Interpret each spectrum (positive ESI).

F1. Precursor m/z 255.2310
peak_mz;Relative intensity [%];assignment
81.0692;7;C6H9+
107.0860;13;C8H11+
108.0928;11;
111.1157;18;C8H15+
115.0727;8;
121.0982;29;
125.0964;8;C8H13O+
135.1143;7;
149.1292;20;
163.1481;13;
167.1380;11;
167.1529;11;
174.0739;7;
181.1510;7;
182.1563;9;
185.1535;9;C11H21O2+ loss of C5H10
195.2121;13;
213.1964;12;
219.2099;100;C16H27+ loss of 2 H2O
220.2116;27;
233.9020;8;
237.2191;92;C16H29O+ loss of H2O
238.2316;9;
239.1237;9;
245.1651;9;
251.9091;19;
252.1207;10;
255.2318;38;C16H31O2+ (precursor)
Likely formula C16H30O2 ([M+H]+, ion C16H31O2+). Estimated probability 0.90. RT = 378 s.
Candidates for C16H30O2 [M+H]+, with the chance of each: 16-Hexadecanolide, O=C1CCCCCCCCCCCCCCCO1, p=4%; none of these, p=96%

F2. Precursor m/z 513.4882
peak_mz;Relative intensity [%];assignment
79.0530;3;
83.0833;13;
85.0989;31;
86.0705;5;
95.0852;50;C7H11+
97.0600;5;
97.1005;15;C7H13+
99.1158;14;C7H15+
103.0793;3;
109.0989;18;
121.1004;4;
123.1169;14;C9H15+
125.0998;5;
127.1449;8;
137.1349;3;
139.1487;5;C10H19+
141.1626;7;C10H21+
149.1128;4;
151.1471;5;C11H19+
152.1553;4;
165.1621;10;C12H21+
221.2294;6;
239.2366;88;C16H31O+
240.2415;9;
257.2458;100;C16H33O2+
258.2483;9;
275.2610;23;
439.2987;9;
Composition C32H65O4+; not identified further. Estimated probability 1.00. RT = 412 s

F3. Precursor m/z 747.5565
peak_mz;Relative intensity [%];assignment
81.0674;3;
133.0982;3;
135.1160;6;
145.1002;4;C11H13+
159.1152;5;C12H15+
175.1477;3;C13H19+
185.1335;3;
189.1634;3;C14H21+
201.1580;3;
221.1532;3;C14H21O2+
227.1854;4;
239.1805;4;
245.1473;3;
247.1716;7;
255.2106;3;C19H27+
261.1877;8;
275.1981;3;C18H27O2+
355.2629;100;C24H35O2+
356.2669;19;
357.2788;48;C24H37O2+
358.2822;15;
373.2756;11;
375.2834;4;
711.5378;8;
712.5406;7;
729.5480;11;
730.5469;5;
747.5611;8;
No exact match. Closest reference: *OC1CCC2(C)C(C1)CC(O)C1C2CC(O)C2(C)C(C(C)CCC(=O)O)CCC12 with * = one 22:5 acyl chain ([M+H]+ 721.5402), shifted by +26.0157 (+C2H2). So [M+H]+ of C48H74O6. The scaffold is a hypothesis. RT = 359 s

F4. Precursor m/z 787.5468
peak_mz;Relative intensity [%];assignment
81.0722;2;
124.1061;2;
135.1039;2;
184.0735;2;
217.1666;2;
222.0961;2;
236.1488;2;
248.1636;1;
285.1237;1;
290.2177;1;
327.2278;2;
339.1402;1;
355.2677;2;
357.2780;6;C24H37O2+
358.2750;2;
375.0628;2;
376.2907;2;
395.2541;44;
396.1614;2;
396.2647;6;
397.2689;4;
399.1597;2;
415.2794;13;
416.2835;4;
417.1649;2;
518.2260;2;
771.5568;4;
787.5471;100;C48H76NaO7+ (precursor)
Composition C48H76NaO7+; not identified further. Another ion of the same compound would help confirm this. Estimated probability 0.92. RT = 429 s

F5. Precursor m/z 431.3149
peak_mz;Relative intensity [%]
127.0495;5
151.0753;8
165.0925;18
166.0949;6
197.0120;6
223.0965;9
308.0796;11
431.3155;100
No annotation. RT = 435 s

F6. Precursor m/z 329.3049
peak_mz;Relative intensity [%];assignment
81.0683;14;C6H9+
83.0852;48;C6H11+
93.0673;23;
95.0849;40;C7H11+
97.0637;25;C6H9O+
97.1035;13;
107.0848;32;C8H11+
109.0996;12;C8H13+
111.1164;24;C8H15+
121.0992;26;C9H13+
122.1026;13;
123.1142;12;
135.1168;24;C10H15+
136.1145;13;
137.1325;16;C10H17+
143.0999;15;
149.1337;18;
165.1640;13;C12H21+
191.1790;24;
205.1950;13;
209.1861;14;
213.1863;20;
247.2414;100;C18H31+ loss of C2H10O3
248.2388;25;
265.2543;80;
266.2533;40;
311.2909;47;C20H39O2+ loss of H2O
312.2978;16;
Likely formula C20H40O3 ([M+H]+, ion C20H41O3+). Likely class: Fatty Acyls. Estimated probability 0.94. RT = 415 s.
Candidates for C20H40O3 [M+H]+, with the chance of each: ethyl 12-hydroxyoctadecanoate, CCCCCCC(O)CCCCCCCCCCC(=O)OCC, p=9%; ethyl 10-hydroxyoctadecanoate, CCCCCCCCC(O)CCCCCCCCC(=O)OCC, p=7%; ethyl 9-hydroxyoctadecanoate, CCCCCCCCCC(O)CCCCCCCC(=O)OCC, p=6%; none of these, p=78%

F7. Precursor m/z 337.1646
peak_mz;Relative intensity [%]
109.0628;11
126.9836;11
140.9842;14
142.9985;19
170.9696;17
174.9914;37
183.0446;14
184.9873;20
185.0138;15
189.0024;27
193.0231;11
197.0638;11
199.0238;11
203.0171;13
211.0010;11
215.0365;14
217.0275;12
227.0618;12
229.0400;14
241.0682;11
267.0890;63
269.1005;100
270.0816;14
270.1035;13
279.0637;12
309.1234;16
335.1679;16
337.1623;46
Not annotated. RT = 396 s

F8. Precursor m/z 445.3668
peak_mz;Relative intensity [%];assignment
83.0843;10;C6H11+
95.0820;12;
97.0976;7;
105.0581;7;
109.0937;6;
124.9762;6;
137.0949;19;C9H13O+
149.1339;7;
163.1127;14;
164.0762;7;
165.0905;89;C10H13O2+
166.0930;12;
175.1111;9;C12H15O+
177.0902;7;C11H13O2+
190.0972;7;
191.1062;11;C12H15O2+
203.1062;21;C13H15O2+
203.1421;9;C14H19O+
205.1239;13;
231.1441;12;
234.1561;7;
345.2742;12;C23H37O2+
399.3141;9;
400.3321;16;
409.4142;6;
427.3561;75;C29H47O2+ loss of H2O
428.3613;100;
429.3678;36;
Composition C29H49O3+; not identified further. Likely class: Prenol lipids. Estimated probability 1.00. RT = 450 s

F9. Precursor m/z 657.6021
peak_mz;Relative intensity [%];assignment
81.0669;4;
83.0591;3;
83.0841;11;C6H11+
95.0853;4;C7H11+
109.1001;4;C8H13+
111.1178;9;
121.0983;6;
125.1394;3;
129.0953;4;
135.1152;6;C10H15+
139.1097;5;C9H15O+
149.1310;4;
153.1247;5;
161.1358;3;
163.1501;4;
164.1503;3;
175.1519;3;
179.1492;3;
209.1542;3;
227.1958;5;
247.2430;9;
265.2521;16;C18H33O+
311.2946;100;C20H39O2+
312.2953;31;
313.2680;3;
313.3021;4;
351.2881;5;C22H39O3+
585.3383;3;
Composition C40H81O6+; not identified further. Likely class: Fatty Acyls. Estimated probability 0.99. RT = 415 s

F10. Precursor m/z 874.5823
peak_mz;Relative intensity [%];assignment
119.0828;6;
126.0208;8;C2H8NO3S+
149.1348;6;
159.1196;3;
161.1342;3;
201.1657;9;C12H25S+
203.1843;3;
208.0629;3;
229.1591;4;
231.1662;3;
316.1713;3;
339.2684;7;
340.2764;4;
356.1862;3;
357.2837;6;
464.2824;100;
465.2844;42;
466.2870;5;
467.2893;5;
482.2896;5;
820.5477;14;C50H78NO6S+ loss of 3 H2O
821.5547;6;C47H81O9S+ loss of C3H3N
837.4834;3;
838.5573;12;C50H80NO7S+ loss of 2 H2O
839.5644;4;
856.5744;7;C50H82NO8S+ loss of H2O
857.5682;4;
874.5855;6;C50H84NO9S+ (precursor)
Likely formula C50H83NO9S ([M+H]+, ion C50H84NO9S+). Likely class: Steroids and steroid derivatives. Estimated probability 0.93. RT = 371 s.
Candidates for C50H83NO9S [M+H]+, with the chance of each: CC(CCC(=O)OC1CCC2(C)C(C1)CC(O)C1C2CCC2(C)C(C(C)CCC(=O)NCCS(=O)(=O)O)CCC12)C1CCC2C3C(O)CC4CC(O)CCC4(C)C3CCC12C, p=17%; CC(CCC(=O)OC1CCC2(C)C(CCC3C2CC(O)C2(C)C(C(C)CCC(=O)NCCS(=O)(=O)O)CCC32)C1)C1CCC2C3C(O)CC4CC(O)CCC4(C)C3CCC12C, p=17%; CC(CCC(=O)OC1CC2CC(O)CCC2(C)C2CCC3(C)C(C(C)CCC(=O)NCCS(=O)(=O)O)CCC3C12)C1CCC2C3C(O)CC4CC(O)CCC4(C)C3CCC12C, p=4%; none of these, p=62%

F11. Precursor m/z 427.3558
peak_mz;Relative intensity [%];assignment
81.0685;13;C6H9+
115.0525;7;C9H7+
132.0887;9;
138.0983;7;
149.0941;14;C10H13O+
162.0720;7;
163.0767;10;
165.0893;100;C10H13O2+
166.0996;9;
168.0883;10;
175.1041;20;
177.0904;14;C11H13O2+
189.1258;8;C13H17O+
191.1060;42;C12H15O2+
205.1202;18;C13H17O2+
206.1254;7;
213.1208;7;
217.1218;10;C14H17O2+
219.1353;9;C14H19O2+
233.1503;8;C15H21O2+
253.1459;10;
275.2021;11;
345.2764;7;C23H37O2+ loss of C6H10
359.2826;10;
371.2881;8;
399.3259;9;C27H43O2+ loss of C2H4
410.2044;7;
427.3557;37;C29H47O2+ (precursor)
Composition C29H47O2+; not identified further. Likely class: Prenol lipids. Estimated probability 0.91. RT = 403 s.
Candidates for C29H46O2 [M+H]+, with the chance of each: CC(C)=CCCC(C)=CCCC(C)CCCC1(C)CCc2c(C)c(O)c(C)c(C)c2O1, p=21%; none of these, p=79%

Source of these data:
Sample origin: Homo sapiens
Mass spectrometer: maXis
This injection: extract: methanol-water (1:1); material: feces; clinical group: healthy; method: reverse phase C18, ESI positive, maXis II
Project: twin study
